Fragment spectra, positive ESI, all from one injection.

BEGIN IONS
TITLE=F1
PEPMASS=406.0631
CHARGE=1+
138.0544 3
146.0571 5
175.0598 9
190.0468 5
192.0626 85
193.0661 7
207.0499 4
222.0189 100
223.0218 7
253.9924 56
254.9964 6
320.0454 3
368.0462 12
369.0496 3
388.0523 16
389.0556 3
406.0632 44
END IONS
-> Fragments: 388.0523 C16H13F2N3NaO3S+, 146.0571 C7H9NNaO+, 138.0544 C7H8NO2+. Pantoprazole, C16H15F2N3O4S, [M+Na]+, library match (level 2). SMILES COc1ccnc(CS(=O)c2nc3ccc(OC(F)F)cc3[nH]2)c1OC. (Benzimidazoles). tR 3.2 min.

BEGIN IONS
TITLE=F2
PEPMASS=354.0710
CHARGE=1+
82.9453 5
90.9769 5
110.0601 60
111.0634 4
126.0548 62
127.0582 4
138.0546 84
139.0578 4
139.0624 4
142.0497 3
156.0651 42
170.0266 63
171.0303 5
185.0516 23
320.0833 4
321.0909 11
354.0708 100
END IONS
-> Peaks explained: 170.0266 C7H8NO2S+, 138.0546 C7H8NO2+. C15H13F2N3O3S, [M+H]+: 4'-O-Demethyl pantoprazole sulfide or an isomer (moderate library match). COc1c(CSc2nc3ccc(OC(F)F)cc3[nH]2)[nH]ccc1=O. tR 3.2 min.

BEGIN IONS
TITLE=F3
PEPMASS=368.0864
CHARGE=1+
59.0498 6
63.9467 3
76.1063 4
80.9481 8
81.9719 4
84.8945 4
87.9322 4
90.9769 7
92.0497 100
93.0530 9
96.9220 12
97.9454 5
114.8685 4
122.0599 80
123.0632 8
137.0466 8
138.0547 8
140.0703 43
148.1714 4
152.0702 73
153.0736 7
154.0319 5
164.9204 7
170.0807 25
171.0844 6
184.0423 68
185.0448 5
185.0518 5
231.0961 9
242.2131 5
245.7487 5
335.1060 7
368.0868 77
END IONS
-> Main product ions: 152.0702 C8H10NO2+, 122.0599 C7H8NO+. Tentative: Pantoprazole sulfide (C16H15F2N3O3S, [M+H]+), COc1ccnc(CSc2nc3cc(OC(F)F)ccc3[nH]2)c1OC, or a close isomer. tR 3.4 min.

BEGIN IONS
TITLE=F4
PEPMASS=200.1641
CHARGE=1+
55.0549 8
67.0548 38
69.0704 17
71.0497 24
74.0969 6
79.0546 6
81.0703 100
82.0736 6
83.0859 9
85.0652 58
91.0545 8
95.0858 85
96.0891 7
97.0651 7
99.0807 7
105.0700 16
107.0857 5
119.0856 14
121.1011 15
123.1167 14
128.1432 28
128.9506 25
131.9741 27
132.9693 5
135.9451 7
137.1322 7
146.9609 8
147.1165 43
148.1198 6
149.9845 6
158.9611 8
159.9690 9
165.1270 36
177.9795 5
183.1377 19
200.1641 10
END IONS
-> Fragment formulas: 95.0858 C7H11+, 85.0652 C5H9O+, 81.0703 C6H9+. Ion formula C11H22NO2+; adduct and structure open. Estimated probability 0.96. tR 3.4 min.

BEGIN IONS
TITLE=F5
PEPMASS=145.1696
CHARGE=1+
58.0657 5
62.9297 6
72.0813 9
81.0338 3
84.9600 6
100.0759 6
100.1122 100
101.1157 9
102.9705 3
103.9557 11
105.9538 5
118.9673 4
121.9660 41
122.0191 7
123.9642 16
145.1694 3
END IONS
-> Fragments: 100.1122 C6H14N+, 72.0813 C4H10N+. Ion C8H21N2+, likely [M+H]+ of C8H20N2; structure open. Likely class: Organonitrogen compounds. Estimated probability 0.92. tR 3.4 min.
Candidates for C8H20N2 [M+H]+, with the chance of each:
- N,N'-diethylbutane-1,4-diamine, CCNCCCCNCC 0.28
- something else 0.72

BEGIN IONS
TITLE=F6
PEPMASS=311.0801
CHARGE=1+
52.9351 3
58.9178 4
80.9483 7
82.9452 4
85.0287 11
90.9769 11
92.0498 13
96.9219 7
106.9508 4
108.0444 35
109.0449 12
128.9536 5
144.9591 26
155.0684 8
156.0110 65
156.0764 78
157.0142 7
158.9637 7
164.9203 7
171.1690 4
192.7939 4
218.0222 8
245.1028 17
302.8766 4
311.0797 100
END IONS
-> Fragment formulas: 245.1028 C12H13N4O2+, 218.0222 C6H8N3O4S+, 156.0764 C6H10N3O2+, 156.0110 C6H6NO2S+, 108.0444 C6H6NO+, 92.0498 C6H6N+. [M+H]+ of C12H14N4O4S. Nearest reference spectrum Sulfadimethoxine, c1c(NS(=O)(=O)c2ccc(N)cc2)nc(OC)nc1OC; the fit is partial, so an isomer is as likely. Could also be Sulfadoxine (COc1ncnc(NS(=O)(=O)c2ccc(N)cc2)c1OC). Compound class: Benzenoids > Benzene and substituted derivatives. tR 3.5 min.

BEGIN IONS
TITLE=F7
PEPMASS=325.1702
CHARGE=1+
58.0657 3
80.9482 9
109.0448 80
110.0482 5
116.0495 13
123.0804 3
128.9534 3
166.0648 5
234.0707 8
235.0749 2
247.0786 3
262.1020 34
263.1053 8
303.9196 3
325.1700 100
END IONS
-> Marker ions: 109.0448 fluorobenzyl. Formula C20H21FN2O, ion [M+H]+. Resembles Citalopram (CN(C)CCCC1(c2ccc(F)cc2)OCc2cc(C#N)ccc21) but not peak for peak; possibly an isomer. Belongs to Benzene and substituted derivatives. tR 3.5 min.

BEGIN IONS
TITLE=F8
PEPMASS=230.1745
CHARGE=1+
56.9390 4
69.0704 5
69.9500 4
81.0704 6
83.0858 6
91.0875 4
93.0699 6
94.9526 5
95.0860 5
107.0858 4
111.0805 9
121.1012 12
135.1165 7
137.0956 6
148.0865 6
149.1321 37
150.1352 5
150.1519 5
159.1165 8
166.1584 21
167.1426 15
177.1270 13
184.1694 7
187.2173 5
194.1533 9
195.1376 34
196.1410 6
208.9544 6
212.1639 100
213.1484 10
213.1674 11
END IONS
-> Main product ions: 212.1639 C12H22NO2+, 149.1321 C11H17+. Ion C12H24NO3+, likely [M+H]+ of C12H23NO3; structure open. Likely class: Fatty Acyls. Estimated probability 0.95. tR 3.5 min.
Candidates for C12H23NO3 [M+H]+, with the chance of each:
- 12-amino-12-oxododecanoic acid, NC(=O)CCCCCCCCCCC(=O)O (in silico) 0.21
- something else 0.79

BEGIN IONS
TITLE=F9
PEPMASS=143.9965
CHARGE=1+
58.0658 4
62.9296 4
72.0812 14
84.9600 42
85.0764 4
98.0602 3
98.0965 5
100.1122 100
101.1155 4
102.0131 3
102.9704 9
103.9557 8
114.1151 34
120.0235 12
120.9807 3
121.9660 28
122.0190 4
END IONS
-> Unknown. tR 3.6 min.

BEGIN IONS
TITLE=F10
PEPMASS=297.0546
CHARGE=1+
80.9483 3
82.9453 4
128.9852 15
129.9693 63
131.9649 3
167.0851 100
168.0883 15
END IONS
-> Assigned ions: 167.0851 C13H11+, 128.9852 C4H2ClN2O+. C14H15Cl2N2O+ fits the precursor and fragments; [M+H]+ of C14H14Cl2N2O. Structure not assigned. tR 3.6 min.

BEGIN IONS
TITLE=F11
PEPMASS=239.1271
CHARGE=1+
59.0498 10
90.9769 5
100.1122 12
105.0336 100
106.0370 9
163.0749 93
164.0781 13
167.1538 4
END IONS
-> Ion C13H19O4+, likely [M+H]+ of C13H18O4; structure open. Likely class: Benzene and substituted derivatives. Estimated probability 0.97. tR 3.8 min.
Candidates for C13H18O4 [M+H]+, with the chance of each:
- 1-(1-hydroxypropan-2-yloxy)propan-2-yl benzoate, CC(CO)OCC(C)OC(=O)c1ccccc1 0.05
- 3-(3-hydroxypropoxy)propyl benzoate, O=C(OCCCOCCCO)c1ccccc1 0.04
- 1-(2-hydroxypropoxy)propan-2-yl benzoate, CC(O)COCC(C)OC(=O)c1ccccc1 0.03
- something else 0.88

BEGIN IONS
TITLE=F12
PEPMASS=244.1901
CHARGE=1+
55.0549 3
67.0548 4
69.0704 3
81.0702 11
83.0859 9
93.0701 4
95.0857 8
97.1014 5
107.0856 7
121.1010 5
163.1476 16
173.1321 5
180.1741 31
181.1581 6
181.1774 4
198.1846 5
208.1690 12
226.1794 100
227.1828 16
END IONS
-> Main product ions: 226.1794 C13H24NO2+, 180.1741 C12H22N+, 163.1476 C12H19+. Ion C13H26NO3+, likely [M+H]+ of C13H25NO3; structure open. Likely class: Fatty Acyls. Estimated probability 0.98. tR 3.8 min.
Candidates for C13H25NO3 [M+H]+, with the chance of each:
- 13-amino-13-oxotridecanoic acid, NC(=O)CCCCCCCCCCCC(=O)O (in silico) 0.21
- something else 0.79

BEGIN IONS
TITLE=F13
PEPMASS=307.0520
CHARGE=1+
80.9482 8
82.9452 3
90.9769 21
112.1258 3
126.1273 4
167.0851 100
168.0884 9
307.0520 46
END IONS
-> Not annotated. tR 3.9 min.

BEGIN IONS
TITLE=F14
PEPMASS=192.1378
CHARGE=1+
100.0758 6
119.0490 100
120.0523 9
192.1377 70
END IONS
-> Fragment formulas: 119.0490 C8H7O+, 100.0758 C5H10NO+. Ion formula C12H18NO+; adduct and structure open. Likely class: Benzene and substituted derivatives. Estimated probability 1.00. tR 3.9 min.

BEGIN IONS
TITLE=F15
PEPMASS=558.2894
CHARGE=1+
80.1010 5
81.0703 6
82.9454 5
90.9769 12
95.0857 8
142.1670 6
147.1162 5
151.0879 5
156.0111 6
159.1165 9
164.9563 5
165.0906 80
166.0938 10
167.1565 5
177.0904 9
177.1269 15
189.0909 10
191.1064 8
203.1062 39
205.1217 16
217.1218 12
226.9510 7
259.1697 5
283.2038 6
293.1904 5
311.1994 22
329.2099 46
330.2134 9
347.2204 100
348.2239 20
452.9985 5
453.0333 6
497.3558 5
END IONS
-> Fragments: 347.2204 C21H31O4+, 329.2099 C21H29O3+, 205.1217 C13H17O2+, 203.1062 C13H15O2+, 177.1269 C12H17O+, 165.0906 C10H13O2+. Ion C27H44NO11+, likely [M+NH4]+ of C27H40O11; structure open. Estimated probability 0.95. tR 4.0 min.

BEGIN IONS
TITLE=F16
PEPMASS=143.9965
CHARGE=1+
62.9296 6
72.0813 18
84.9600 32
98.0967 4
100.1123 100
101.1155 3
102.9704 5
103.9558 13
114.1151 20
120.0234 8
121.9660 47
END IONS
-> Unknown. tR 4.1 min.

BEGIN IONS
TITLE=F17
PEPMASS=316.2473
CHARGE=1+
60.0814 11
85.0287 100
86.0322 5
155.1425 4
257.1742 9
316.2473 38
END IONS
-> Losses: C3H9N (trimethylamine) to 257.1742. Characteristic ions: 85.0287 acylcarnitine marker, 60.0814 protonated trimethylamine. [M+H]+ of CAR 10:0, C17H33NO4; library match, given at the level the spectrum supports. The spectrum gives chain length, not branching or attachment site. (acylcarnitine). tR 4.1 min.

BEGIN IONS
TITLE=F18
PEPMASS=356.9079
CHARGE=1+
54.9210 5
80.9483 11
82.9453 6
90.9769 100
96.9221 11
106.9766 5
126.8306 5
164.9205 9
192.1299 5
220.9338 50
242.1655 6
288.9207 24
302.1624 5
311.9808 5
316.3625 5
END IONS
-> Unknown. tR 4.1 min.

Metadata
Species: Homo sapiens
Acquired on: Q Exactive
Sample: material: blood plasma
Data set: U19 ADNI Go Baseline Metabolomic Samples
